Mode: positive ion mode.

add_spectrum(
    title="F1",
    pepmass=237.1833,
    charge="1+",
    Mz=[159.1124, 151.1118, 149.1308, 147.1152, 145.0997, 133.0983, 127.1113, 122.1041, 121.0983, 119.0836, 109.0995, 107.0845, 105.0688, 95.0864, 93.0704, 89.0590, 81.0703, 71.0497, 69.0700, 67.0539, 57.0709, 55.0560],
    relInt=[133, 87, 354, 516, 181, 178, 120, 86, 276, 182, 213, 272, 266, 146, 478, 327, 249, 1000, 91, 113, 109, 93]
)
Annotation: Composition C15H25O2+; not identified further. Estimated probability 1.00. It comes off at 22.7 min.
Peak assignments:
- 57.0709: C4H9+
- 67.0539: C5H7+
- 69.0700: C5H9+
- 71.0497: C4H7O+
- 81.0703: C6H9+
- 93.0704: C7H9+
- 95.0864: C7H11+
- 105.0688: C8H9+
- 107.0845: C8H11+
- 109.0995: C8H13+
- 119.0836: C9H11+
- 127.1113: C8H15O+
- 147.1152: C11H15+ loss of C4H10O2
- 149.1308: C11H17+ loss of C4H8O2
- 151.1118: C10H15O+ loss of C5H10O

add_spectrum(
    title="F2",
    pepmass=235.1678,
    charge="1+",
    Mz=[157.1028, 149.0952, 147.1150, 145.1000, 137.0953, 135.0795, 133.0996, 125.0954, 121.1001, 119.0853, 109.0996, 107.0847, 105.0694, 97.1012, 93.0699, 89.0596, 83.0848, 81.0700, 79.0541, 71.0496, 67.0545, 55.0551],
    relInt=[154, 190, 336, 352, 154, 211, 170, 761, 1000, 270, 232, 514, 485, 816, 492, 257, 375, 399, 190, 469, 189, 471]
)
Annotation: Composition C15H23O2+; not identified further. Estimated probability 1.00. It comes off at 22.8 min.
Peak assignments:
- 55.0551: C4H7+
- 67.0545: C5H7+
- 71.0496: C4H7O+
- 79.0541: C6H7+
- 81.0700: C6H9+
- 83.0848: C6H11+
- 93.0699: C7H9+
- 97.1012: C7H13+
- 105.0694: C8H9+
- 107.0847: C8H11+
- 109.0996: C8H13+
- 119.0853: C9H11+
- 125.0954: C8H13O+
- 135.0795: C9H11O+
- 137.0953: C9H13O+ loss of C6H10O
- 147.1150: C11H15+ loss of C4H8O2
- 149.0952: C10H13O+ loss of C5H10O

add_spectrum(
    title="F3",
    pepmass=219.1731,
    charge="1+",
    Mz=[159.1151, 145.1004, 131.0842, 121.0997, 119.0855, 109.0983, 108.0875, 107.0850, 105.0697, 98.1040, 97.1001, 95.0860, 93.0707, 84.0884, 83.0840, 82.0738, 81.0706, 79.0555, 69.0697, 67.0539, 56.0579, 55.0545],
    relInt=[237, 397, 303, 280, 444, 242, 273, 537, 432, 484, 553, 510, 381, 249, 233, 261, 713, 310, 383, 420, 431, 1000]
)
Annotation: Composition C15H23O+; not identified further. Estimated probability 1.00. It comes off at 22.8 min.
Peak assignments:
- 55.0545: C4H7+
- 67.0539: C5H7+
- 69.0697: C5H9+
- 81.0706: C6H9+
- 83.0840: C6H11+
- 93.0707: C7H9+
- 95.0860: C7H11+
- 97.1001: C7H13+
- 105.0697: C8H9+
- 107.0850: C8H11+
- 119.0855: C9H11+
- 159.1151: C12H15+ loss of C3H8O

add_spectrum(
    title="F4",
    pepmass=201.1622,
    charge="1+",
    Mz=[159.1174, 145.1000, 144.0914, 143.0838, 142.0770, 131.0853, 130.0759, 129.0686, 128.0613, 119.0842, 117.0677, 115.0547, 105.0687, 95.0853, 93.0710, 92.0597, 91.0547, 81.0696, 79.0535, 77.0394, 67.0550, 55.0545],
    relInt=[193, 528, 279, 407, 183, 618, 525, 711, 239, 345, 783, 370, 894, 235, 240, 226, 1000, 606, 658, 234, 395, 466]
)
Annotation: Composition C15H21+; not identified further. Estimated probability 0.96. It comes off at 22.8 min.
Peak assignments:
- 55.0545: C4H7+
- 67.0550: C5H7+
- 77.0394: C6H5+
- 79.0535: C6H7+
- 81.0696: C6H9+
- 91.0547: C7H7+
- 93.0710: C7H9+
- 95.0853: C7H11+
- 105.0687: C8H9+ loss of C7H12
- 115.0547: C9H7+ loss of C6H14
- 117.0677: C9H9+ loss of C6H12
- 119.0842: C9H11+ loss of C6H10
- 143.0838: C11H11+ loss of C4H10
- 159.1174: C12H15+ loss of C3H6

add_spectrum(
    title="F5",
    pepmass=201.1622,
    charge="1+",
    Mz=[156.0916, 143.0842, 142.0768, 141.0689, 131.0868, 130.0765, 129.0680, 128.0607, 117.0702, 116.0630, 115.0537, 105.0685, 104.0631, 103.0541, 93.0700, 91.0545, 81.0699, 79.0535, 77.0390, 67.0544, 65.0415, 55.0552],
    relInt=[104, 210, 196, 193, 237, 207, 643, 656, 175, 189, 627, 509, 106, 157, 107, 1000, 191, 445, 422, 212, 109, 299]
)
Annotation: Composition C15H21+; not identified further. Estimated probability 0.96. It comes off at 22.9 min.
Peak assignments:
- 55.0552: C4H7+
- 67.0544: C5H7+
- 77.0390: C6H5+
- 79.0535: C6H7+
- 81.0699: C6H9+
- 91.0545: C7H7+
- 93.0700: C7H9+
- 103.0541: C8H7+ loss of C7H14
- 105.0685: C8H9+ loss of C7H12
- 115.0537: C9H7+ loss of C6H14
- 117.0702: C9H9+ loss of C6H12
- 143.0842: C11H11+ loss of C4H10

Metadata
Species: Sarcandra hainanensis
Acquired on: 6520B Q-TOF LC/MS
Study design: UPLC-MS/MS profiling of a Sarcandra hainanensis plant extract to discover lindenane sesquiterpenoids. Runs differ only by the precursor m/z range acquired; there is no comparison between experimental groups.
Material: plant extract
Study: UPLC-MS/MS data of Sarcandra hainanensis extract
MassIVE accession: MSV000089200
